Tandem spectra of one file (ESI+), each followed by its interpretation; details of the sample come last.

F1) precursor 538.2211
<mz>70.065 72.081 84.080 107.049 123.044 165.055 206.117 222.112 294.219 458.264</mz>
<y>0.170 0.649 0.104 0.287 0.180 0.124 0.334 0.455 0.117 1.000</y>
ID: C25H36N3O8S+; most likely C25H35N3O8S as [M+H]+. No structure assigned. Observed at 3.7 min.
Peaks:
  70.065 = C4H8N+
  72.081 = C4H10N+
  84.080 = C5H10N+
  107.049 = C7H7O+
  123.044 = C7H7O2+
  165.055 = C9H9O3+
  206.117 = C12H16NO2+
  222.112 = C12H16NO3+
  294.219 = C18H30O3+•
  458.264 = C25H36N3O5+ loss of SO3

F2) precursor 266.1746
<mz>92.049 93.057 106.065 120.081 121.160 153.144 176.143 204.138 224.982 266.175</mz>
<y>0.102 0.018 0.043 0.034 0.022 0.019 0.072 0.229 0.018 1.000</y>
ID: C15H24NO3+; most likely C15H23NO3 as [M+H]+. No structure assigned. Observed at 3.8 min.
Peaks:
  92.049 = C6H6N+ loss of C9H18O3
  106.065 = C7H8N+ loss of C8H16O3
  120.081 = C8H10N+ loss of C7H14O3
  176.143 = C12H18N+ loss of C3H6O3
  204.138 = C13H18NO+ loss of C2H6O2
  266.175 = C15H24NO3+ precursor
Chance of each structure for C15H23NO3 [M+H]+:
  O=C(CCCCCCCc1cccnc1)OCCO (in silico): 20%
  not listed: 80%

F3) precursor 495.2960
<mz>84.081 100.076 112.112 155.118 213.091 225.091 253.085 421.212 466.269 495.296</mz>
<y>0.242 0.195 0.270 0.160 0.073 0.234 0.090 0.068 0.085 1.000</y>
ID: C28H39N4O4+; most likely C28H38N4O4 as [M+H]+. No structure assigned. Class: Macrolactams. Observed at 3.8 min.
Peaks:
  84.081 = C5H10N+
  100.076 = C5H10NO+
  112.112 = C7H14N+
  155.118 = C8H15N2O+
  213.091 = C14H13O2+
  225.091 = C15H13O2+
  253.085 = C16H13O3+
  421.212 = C25H29N2O4+ loss of C3H10N2
  466.269 = C27H36N3O4+ loss of CH3N
  495.296 = C28H39N4O4+ precursor
Chance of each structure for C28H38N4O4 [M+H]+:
  O=C1CC2NCCCNCCCCN(CCCN1)C(=O)CCc1ccc(O)c(c1)Oc1ccc2cc1 (in silico): 17%
  O=C1CC2NCCCNCCCCN(CCCN1)C(=O)C(Cc1ccc(O)cc1)c1cc2ccc1O (in silico): 3%
  not listed: 80%

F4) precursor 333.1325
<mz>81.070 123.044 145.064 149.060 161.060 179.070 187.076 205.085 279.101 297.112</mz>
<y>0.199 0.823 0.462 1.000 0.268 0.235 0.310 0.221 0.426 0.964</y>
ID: The ion is best explained as C18H21O6+. Observed at 3.8 min.
Peaks:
  81.070 = C6H9+
  123.044 = C7H7O2+
  145.064 = C10H9O+ loss of C8H12O5
  149.060 = C9H9O2+ loss of C9H12O4
  161.060 = C10H9O2+ loss of C8H12O4
  179.070 = C10H11O3+ loss of C8H10O3
  187.076 = C12H11O2+ loss of C6H10O4
  205.085 = C12H13O3+ loss of C6H8O3
  279.101 = C18H15O3+ loss of 3 H2O
  297.112 = C18H17O4+ loss of 2 H2O

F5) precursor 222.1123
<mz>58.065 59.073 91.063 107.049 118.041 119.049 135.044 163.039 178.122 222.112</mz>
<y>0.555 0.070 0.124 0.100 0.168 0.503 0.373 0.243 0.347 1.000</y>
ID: Ion formula C12H16NO3+; adduct and structure open. Observed at 3.8 min.
Peaks:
  58.065 = C3H8N+ loss of C9H8O3
  107.049 = C7H7O+ loss of C5H9NO2
  118.041 = C8H6O+•
  119.049 = C8H7O+ loss of C4H9NO2
  135.044 = C8H7O2+ loss of C4H9NO
  163.039 = C9H7O3+ loss of C3H9N
  178.122 = C11H16NO+ loss of CO2
  222.112 = C12H16NO3+ precursor

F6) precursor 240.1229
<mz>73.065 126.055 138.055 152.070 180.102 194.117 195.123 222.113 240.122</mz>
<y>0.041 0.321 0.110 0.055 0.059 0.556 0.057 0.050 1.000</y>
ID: C12H18NO4+; most likely C12H17NO4 as [M+H]+. No structure assigned. Class: Carboxylic acids and derivatives. Observed at 3.8 min.
Peaks:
  73.065 = C4H9O+ loss of C8H9NO3
  126.055 = C6H8NO2+ loss of C6H10O2
  138.055 = C7H8NO2+ loss of C5H10O2
  152.070 = C8H10NO2+ loss of C4H8O2
  180.102 = C10H14NO2+ loss of C2H4O2
  194.117 = C11H16NO2+ loss of CH2O2
  222.113 = C12H16NO3+ loss of H2O
  240.122 = C12H18NO4+ precursor
Chance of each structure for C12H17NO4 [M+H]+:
  Cc1c(O)c(=O)ccn1C(CC(C)C)C(=O)O: 14%
  Cc1cc(O)cc(=O)n1C(CC(C)C)C(=O)O: 10%
  CCC(C)C(C(=O)O)n1ccc(=O)c(O)c1C: 4%
  not listed: 72%

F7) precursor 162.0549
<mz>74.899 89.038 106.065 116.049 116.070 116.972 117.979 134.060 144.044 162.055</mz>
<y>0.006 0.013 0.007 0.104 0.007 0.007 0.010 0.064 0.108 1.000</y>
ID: Ion formula C9H8NO2+; adduct and structure open. Class: Quinolines and derivatives. Observed at 3.8 min.
Peaks:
  89.038 = C7H5+ loss of C2H3NO2
  106.065 = C7H8N+ loss of C2O2
  116.049 = C8H6N+ loss of CH2O2
  134.060 = C8H8NO+ loss of CO
  144.044 = C9H6NO+ loss of H2O
  162.055 = C9H8NO2+ precursor

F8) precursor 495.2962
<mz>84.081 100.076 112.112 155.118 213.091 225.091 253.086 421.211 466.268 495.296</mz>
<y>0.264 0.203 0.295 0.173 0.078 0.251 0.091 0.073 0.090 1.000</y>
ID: C28H39N4O4+; most likely C28H38N4O4 as [M+H]+. No structure assigned. Class: Macrolactams. Observed at 3.8 min.
Peaks:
  84.081 = C5H10N+
  100.076 = C5H10NO+
  112.112 = C7H14N+
  155.118 = C8H15N2O+
  213.091 = C14H13O2+
  225.091 = C15H13O2+
  253.086 = C16H13O3+
  421.211 = C25H29N2O4+ loss of C3H10N2
  466.268 = C27H36N3O4+ loss of CH3N
  495.296 = C28H39N4O4+ precursor
Chance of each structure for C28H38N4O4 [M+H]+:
  O=C1CC2NCCCNCCCCN(CCCN1)C(=O)CCc1ccc(O)c(c1)Oc1ccc2cc1 (in silico): 17%
  O=C1CC2NCCCNCCCCN(CCCN1)C(=O)C(Cc1ccc(O)cc1)c1cc2ccc1O (in silico): 3%
  not listed: 80%

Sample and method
Organism: Mus musculus
Acquired on: Q Exactive
Material: feces
Extract: 70% methanol
Genotype: heterozygous Baat knockout
Title: BAAT knockout mouse metabolome
Tags: Mouse, bile acid, BAAT
Accession: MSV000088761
